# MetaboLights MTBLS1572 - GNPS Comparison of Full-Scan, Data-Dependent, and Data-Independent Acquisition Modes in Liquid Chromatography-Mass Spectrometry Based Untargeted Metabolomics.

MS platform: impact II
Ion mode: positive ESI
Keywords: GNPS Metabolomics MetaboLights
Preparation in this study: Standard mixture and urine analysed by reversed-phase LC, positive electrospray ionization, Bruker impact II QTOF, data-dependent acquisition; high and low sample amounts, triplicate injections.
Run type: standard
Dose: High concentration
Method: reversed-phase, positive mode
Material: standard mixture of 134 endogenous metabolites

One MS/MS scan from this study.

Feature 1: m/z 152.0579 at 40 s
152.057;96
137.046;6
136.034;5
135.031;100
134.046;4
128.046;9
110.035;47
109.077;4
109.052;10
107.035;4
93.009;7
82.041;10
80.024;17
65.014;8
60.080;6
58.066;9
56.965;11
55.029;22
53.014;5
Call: Level 2: guanine | C5H5N5O | [M+H]+ | N=c1nc(O)c2nc[nH]c2[nH]1. Belongs to Organoheterocyclic compounds > Imidazopyrimidines.
Fragment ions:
- 152.057 = precursor
- 135.031 = C5H3N4O+ (NH3 lost)
- 110.035 = C4H4N3O+ (CH2N2 lost)
- 107.035 = C4H3N4+ (CH3NO lost)
- 93.009 = C4HN2O+ (CH5N3 lost)
- 82.041 = C3H4N3+ (C2H2N2O lost)
- 80.024 = C3H2N3+ (C2H4N2O lost)
- 65.014 = C3HN2+ (C2H5N3O lost)
- 55.029 = C2H3N2+ (C3H3N3O lost)
- 53.014 = C2HN2+ (C3H5N3O lost)
